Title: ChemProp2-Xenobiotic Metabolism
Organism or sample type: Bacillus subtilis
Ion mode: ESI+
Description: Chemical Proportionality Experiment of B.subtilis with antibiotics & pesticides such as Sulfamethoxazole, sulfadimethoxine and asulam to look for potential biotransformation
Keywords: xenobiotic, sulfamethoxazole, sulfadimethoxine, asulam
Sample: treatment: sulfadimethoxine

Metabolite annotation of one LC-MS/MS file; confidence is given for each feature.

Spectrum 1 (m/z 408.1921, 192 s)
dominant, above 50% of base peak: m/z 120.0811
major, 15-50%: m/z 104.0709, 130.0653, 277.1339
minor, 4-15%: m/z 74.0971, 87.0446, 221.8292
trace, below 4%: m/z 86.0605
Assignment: Ion C23H26N3O4+, likely [M+H]+ of C23H25N3O4; structure open. Class: Carboxylic acids and derivatives.
Possible structures for C23H25N3O4 [M+H]+ (probability): O=C(O)CCCNC(=O)C(Cc1ccccc1)NC(=O)Cc1c[nH]c2ccccc12 (in silico), p=21% | none of these, p=79%
Fragment ions: 74.0971: C4H12N+ | 87.0446: C4H7O2+ | 104.0709: C4H10NO2+ | 120.0811: C8H10N+ | 130.0653: C9H8N+ | 277.1339: C18H17N2O+

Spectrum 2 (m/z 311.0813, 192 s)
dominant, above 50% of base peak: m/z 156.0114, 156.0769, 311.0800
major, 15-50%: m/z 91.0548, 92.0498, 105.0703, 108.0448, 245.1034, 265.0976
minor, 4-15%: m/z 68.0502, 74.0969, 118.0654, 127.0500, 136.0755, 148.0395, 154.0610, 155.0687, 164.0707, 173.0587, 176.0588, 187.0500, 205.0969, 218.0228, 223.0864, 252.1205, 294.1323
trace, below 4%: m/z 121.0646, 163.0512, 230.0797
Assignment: Formula C12H14N4O4S, ion [M+H]+. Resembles Sulfadimethoxine (COc1cc(NS(=O)(=O)c2ccc(N)cc2)nc(OC)n1) but not peak for peak; possibly an isomer. The isomer Sulfadoxine (COc1ncnc(NS(=O)(=O)c2ccc(N)cc2)c1OC) fits about as well. Compound class: Benzenoids / Benzene and substituted derivatives.
Fragment ions: 92.0498: C6H6N+ | 108.0448: C6H6NO+ | 127.0500: C5H7N2O2+ | 154.0610: C6H8N3O2+ | 156.0114: C6H6NO2S+ | 156.0769: C6H10N3O2+ | 218.0228: C6H8N3O4S+ (C6H7N lost) | 245.1034: C12H13N4O2+ (H2O2S lost) | 311.0800: C12H15N4O4S+ precursor

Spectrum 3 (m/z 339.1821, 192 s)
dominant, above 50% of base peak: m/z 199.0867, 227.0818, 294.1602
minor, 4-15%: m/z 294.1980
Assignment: Ion C19H23N4O2+, likely [M+H]+ of C19H22N4O2; structure open. Class: Harmala alkaloids.
Possible structures for C19H22N4O2 [M+H]+ (probability): Cc1nc(C(=O)NC(CC(C)C)C(N)=O)cc2c1[nH]c1ccccc12 (in silico), p=7% | CCC(C)C(NC(=O)c1cc2c([nH]c3ccccc32)c(C)n1)C(N)=O (in silico), p=6% | none of these, p=87%
Fragment ions: 199.0867: C12H11N2O+ | 227.0818: C13H11N2O2+ | 294.1602: C18H20N3O+ (CH3NO lost)

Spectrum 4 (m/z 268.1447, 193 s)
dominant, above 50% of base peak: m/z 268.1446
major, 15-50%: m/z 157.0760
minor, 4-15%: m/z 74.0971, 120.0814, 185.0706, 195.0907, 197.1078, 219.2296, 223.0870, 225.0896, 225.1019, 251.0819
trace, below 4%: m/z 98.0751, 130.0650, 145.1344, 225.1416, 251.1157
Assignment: The ion is C16H18N3O+.
Possible structures for C16H17N3O [M+H]+ (probability): CC(C)CC1=NC(=Cc2c[nH]c3ccccc23)C(=O)N1 (in silico), p=11% | none of these, p=89%
Fragment ions: 74.0971: C4H12N+ | 120.0814: C8H10N+ | 130.0650: C9H8N+ | 157.0760: C10H9N2+ | 185.0706: C11H9N2O+ (C5H9N lost) | 197.1078: C13H13N2+ (C3H5NO lost) | 223.0870: C14H11N2O+ (C2H7N lost) | 225.0896: C13H11N3O+• | 225.1019: C14H13N2O+ (C2H5N lost) | 268.1446: C16H18N3O+ precursor

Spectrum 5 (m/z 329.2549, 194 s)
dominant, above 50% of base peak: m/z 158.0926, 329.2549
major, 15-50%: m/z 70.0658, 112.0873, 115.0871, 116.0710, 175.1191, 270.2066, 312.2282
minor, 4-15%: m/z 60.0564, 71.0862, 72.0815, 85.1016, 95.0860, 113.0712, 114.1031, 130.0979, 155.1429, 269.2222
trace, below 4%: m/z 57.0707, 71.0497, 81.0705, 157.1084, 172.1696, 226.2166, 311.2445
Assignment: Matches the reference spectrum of C10:0 N-Acyl Arginine. Formula C16H32N4O3, ion [M+H]+, structure CCCCCCCCCC(=O)NC(CCCN=C(N)N)C(=O)O.
Fragment ions: 57.0707: C4H9+ (piece *CCCC) | 70.0658: C4H8N+ | 71.0497: C4H7O+ | 71.0862: C5H11+ (piece *CCCCC) | 72.0815: C4H10N+ | 81.0705: C6H9+ | 85.1016: C6H13+ (piece *CCCCCC) | 95.0860: C7H11+ | 112.0873: C5H10N3+ | 113.0712: C5H9N2O+ | 114.1031: C5H12N3+ | 115.0871: C5H11N2O+ | 116.0710: C5H10NO2+ | 130.0979: C5H12N3O+ | 155.1429: C10H19O+ (piece *C(=O)CCCCCCCCC) | 157.1084: C6H13N4O+ | 158.0926: C6H12N3O2+ (piece *C(CCCN=C(N)N)C(=O)O) | 172.1696: C10H22NO+ (piece *NC(=O)CCCCCCCCC) | 175.1191: C6H15N4O2+ (piece *NC(CCCN=C(N)N)C(=O)O) | 226.2166: C14H28NO+ | 269.2222: C15H29N2O2+ (CH4N2O lost) | 270.2066: C15H28NO3+ (piece *CCCC(NC(=O)CCCCCCCCC)C(=O)O) | 311.2445: C16H31N4O2+ (H2O lost) | 312.2282: C16H30N3O3+ (NH3 lost) | 329.2549: C16H33N4O3+ precursor

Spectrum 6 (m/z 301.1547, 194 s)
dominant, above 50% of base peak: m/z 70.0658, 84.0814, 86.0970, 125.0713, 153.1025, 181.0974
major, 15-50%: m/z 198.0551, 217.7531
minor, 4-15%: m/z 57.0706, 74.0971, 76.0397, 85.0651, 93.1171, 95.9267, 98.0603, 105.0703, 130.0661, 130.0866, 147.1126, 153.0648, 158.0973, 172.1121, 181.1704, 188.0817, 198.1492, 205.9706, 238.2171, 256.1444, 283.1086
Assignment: The ion is C17H21N2O3+.
Fragment ions: 57.0706: C4H9+ | 70.0658: C4H8N+ | 74.0971: C4H12N+ | 76.0397: C2H6NO2+ | 84.0814: C5H10N+ | 85.0651: C5H9O+ | 86.0970: C5H12N+ | 98.0603: C5H8NO+ | 105.0703: C8H9+ | 125.0713: C6H9N2O+ | 130.0661: C9H8N+ | 130.0866: C6H12NO2+ | 147.1126: C6H15N2O2+ | 153.1025: C8H13N2O+ | 158.0973: C11H12N+ | 172.1121: C12H14N+ | 181.0974: C9H13N2O2+ | 198.0551: C12H8NO2+

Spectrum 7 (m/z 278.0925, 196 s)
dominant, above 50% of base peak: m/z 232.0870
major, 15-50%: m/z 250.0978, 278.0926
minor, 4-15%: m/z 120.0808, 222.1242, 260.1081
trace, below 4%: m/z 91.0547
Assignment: The ion is C16H12N3O2+.
Possible structures for C16H11N3O2 [M+H]+ (probability): 2-indolo[3,2-b]quinoxalin-6-ylacetic acid, O=C(O)Cn1c2ccccc2c2nc3ccccc3nc21, p=18% | 2,6-dipyridin-2-ylpyridine-4-carboxylic acid, O=C(O)c1cc(-c2ccccn2)nc(-c2ccccn2)c1, p=11% | Indirubin-3'-monoxime, O=Nc1c(-c2c(O)[nH]c3ccccc23)[nH]c2ccccc12, p=3% | none of these, p=68%
Fragment ions: 232.0870: C15H10N3+ (CH2O2 lost) | 250.0978: C15H12N3O+ (CO lost) | 278.0926: C16H12N3O2+ precursor

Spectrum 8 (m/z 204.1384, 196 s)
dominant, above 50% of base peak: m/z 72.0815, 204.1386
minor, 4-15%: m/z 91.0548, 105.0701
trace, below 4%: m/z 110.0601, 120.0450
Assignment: The ion is C13H18NO+.
Possible structures for C13H17NO [M+H]+ (probability): 3-phenyl-1-(pyrrolidin-1-yl)propan-1-one, O=C(CCc1ccccc1)N1CCCC1, p=46% | none of these, p=54%
Fragment ions: 72.0815: C4H10N+ | 91.0548: C7H7+ | 105.0701: C8H9+ (C5H9NO lost) | 204.1386: C13H18NO+ precursor

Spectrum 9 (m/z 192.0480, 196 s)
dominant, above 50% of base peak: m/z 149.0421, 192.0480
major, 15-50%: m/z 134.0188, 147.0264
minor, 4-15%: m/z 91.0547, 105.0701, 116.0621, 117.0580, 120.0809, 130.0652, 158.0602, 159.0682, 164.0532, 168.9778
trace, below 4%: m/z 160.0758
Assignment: Ion C10H10NOS+, likely [M+H]+ of C10H9NOS; structure open.
Fragment ions: 91.0547: C7H7+ | 105.0701: C8H9+ (C2HNOS lost) | 120.0809: C8H10N+ (C2OS lost) | 130.0652: C9H8N+ (CH2OS lost) | 134.0188: C8H6S+• | 147.0264: C9H7S+ (CH3NO lost) | 149.0421: C9H9S+ (HNCO lost) | 158.0602: C10H8NO+ (H2S lost) | 164.0532: C9H10NS+ (CO lost) | 192.0480: C10H10NOS+ precursor

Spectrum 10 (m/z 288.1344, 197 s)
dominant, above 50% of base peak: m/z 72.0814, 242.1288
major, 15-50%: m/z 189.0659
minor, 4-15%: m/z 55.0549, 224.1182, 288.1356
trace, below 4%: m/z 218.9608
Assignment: The ion is C15H18N3O3+. Class: Carboxylic acids and derivatives.
Fragment ions: 55.0549: C4H7+ | 72.0814: C4H10N+ | 189.0659: C10H9N2O2+ (C5H9NO lost) | 224.1182: C14H14N3+ (CH2O2 + H2O lost) | 242.1288: C14H16N3O+ (CH2O2 lost) | 288.1356: C15H18N3O3+ precursor

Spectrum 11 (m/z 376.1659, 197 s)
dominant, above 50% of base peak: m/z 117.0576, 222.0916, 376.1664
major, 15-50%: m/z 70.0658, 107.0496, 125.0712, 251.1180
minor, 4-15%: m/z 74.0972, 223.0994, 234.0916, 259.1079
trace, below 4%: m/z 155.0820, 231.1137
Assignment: Ion C22H22N3O3+, likely [M+H]+ of C22H21N3O3; structure open. Class: Carboxylic acids and derivatives.
Fragment ions: 70.0658: C4H8N+ | 74.0972: C4H12N+ | 107.0496: C7H7O+ | 117.0576: C8H7N+• | 125.0712: C6H9N2O+ | 222.0916: C15H12NO+ | 234.0916: C16H12NO+ | 251.1180: C16H15N2O+ | 259.1079: C14H15N2O3+ | 376.1664: C22H22N3O3+ precursor

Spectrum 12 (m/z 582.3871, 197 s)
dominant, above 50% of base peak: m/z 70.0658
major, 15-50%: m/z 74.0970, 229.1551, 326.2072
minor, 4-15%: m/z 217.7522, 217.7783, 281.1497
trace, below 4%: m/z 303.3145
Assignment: Unassigned.

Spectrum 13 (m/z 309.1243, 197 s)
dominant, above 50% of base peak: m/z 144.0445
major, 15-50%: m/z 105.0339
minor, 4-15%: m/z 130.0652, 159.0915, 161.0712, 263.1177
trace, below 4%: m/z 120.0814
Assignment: Ion C18H17N2O3+, likely [M+H]+ of C18H16N2O3; structure open.
Possible structures for C18H16N2O3 [M+H]+ (probability): N-Benzoyl-L-Tryptophan, O=C(NC(Cc1c[nH]c2ccccc12)C(=O)O)c1ccccc1, p=10% | 2-(1H-indole-2-carbonylamino)-3-phenylpropanoic acid, O=C(NC(Cc1ccccc1)C(=O)O)c1cc2ccccc2[nH]1, p=5% | none of these, p=85%
Fragment ions: 105.0339: C7H5O+ | 130.0652: C9H8N+ | 144.0445: C9H6NO+ | 159.0915: C10H11N2+ | 161.0712: C9H9N2O+ | 263.1177: C17H15N2O+ (CH2O2 lost)

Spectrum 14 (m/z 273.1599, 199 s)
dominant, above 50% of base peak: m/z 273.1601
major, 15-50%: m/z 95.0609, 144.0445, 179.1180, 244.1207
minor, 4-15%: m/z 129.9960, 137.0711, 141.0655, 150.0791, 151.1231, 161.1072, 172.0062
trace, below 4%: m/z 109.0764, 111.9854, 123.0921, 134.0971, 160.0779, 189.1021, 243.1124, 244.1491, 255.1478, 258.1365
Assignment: Ion C16H21N2O2+, likely [M+H]+ of C16H20N2O2; structure open.
Fragment ions: 95.0609: C5H7N2+ | 109.0764: C6H9N2+ | 123.0921: C7H11N2+ | 134.0971: C9H12N+ | 137.0711: C7H9N2O+ | 141.0655: C6H9N2O2+ | 144.0445: C9H6NO+ | 150.0791: C8H10N2O+• | 151.1231: C9H15N2+ | 161.1072: C10H13N2+ | 179.1180: C10H15N2O+ (C6H6O lost) | 189.1021: C11H13N2O+ (C5H8O lost) | 244.1207: C14H16N2O2+• | 273.1601: C16H21N2O2+ precursor

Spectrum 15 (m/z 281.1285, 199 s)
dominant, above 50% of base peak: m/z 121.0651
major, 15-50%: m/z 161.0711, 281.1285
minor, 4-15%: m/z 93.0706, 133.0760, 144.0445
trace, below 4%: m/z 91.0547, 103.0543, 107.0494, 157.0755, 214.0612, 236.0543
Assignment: Ion C17H17N2O2+, likely [M+H]+ of C17H16N2O2; structure open.
Possible structures for C17H16N2O2 [M+H]+ (probability): O=C1Nc2ccccc2C1C=NCCc1ccc(O)cc1, p=6% | N-[2-(4-hydroxyphenyl)ethyl]-1H-indole-2-carboxamide, O=C(NCCc1ccc(O)cc1)c1cc2ccccc2[nH]1, p=4% | none of these, p=90%
Fragment ions: 93.0706: C7H9+ | 121.0651: C8H9O+ | 133.0760: C8H9N2+ | 144.0445: C9H6NO+ | 161.0711: C9H9N2O+ | 281.1285: C17H17N2O2+ precursor

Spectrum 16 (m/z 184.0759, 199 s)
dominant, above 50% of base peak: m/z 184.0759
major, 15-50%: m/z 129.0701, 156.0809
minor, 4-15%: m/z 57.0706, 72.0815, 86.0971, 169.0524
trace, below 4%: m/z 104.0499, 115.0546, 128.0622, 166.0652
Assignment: The ion is C12H10NO+.
Fragment ions: 115.0546: C9H7+ (C3H3NO lost) | 129.0701: C10H9+ (C2HNO lost) | 156.0809: C11H10N+ (CO lost) | 166.0652: C12H8N+ (H2O lost) | 169.0524: C11H7NO+• | 184.0759: C12H10NO+ precursor

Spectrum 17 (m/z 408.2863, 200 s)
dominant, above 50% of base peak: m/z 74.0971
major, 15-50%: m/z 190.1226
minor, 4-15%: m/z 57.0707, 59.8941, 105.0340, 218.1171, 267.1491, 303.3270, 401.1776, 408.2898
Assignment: No annotation.

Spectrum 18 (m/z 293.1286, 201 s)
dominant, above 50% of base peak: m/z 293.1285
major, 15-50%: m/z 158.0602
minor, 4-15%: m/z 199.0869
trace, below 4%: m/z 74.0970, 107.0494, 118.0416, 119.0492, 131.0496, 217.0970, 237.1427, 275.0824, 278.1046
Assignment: The ion is C18H17N2O2+.
Fragment ions: 107.0494: C7H7O+ | 118.0416: C8H6O+• | 119.0492: C8H7O+ | 131.0496: C9H7O+ | 158.0602: C10H8NO+ | 199.0869: C12H11N2O+ (C6H6O lost) | 217.0970: C12H13N2O2+ (C6H4 lost) | 293.1285: C18H17N2O2+ precursor
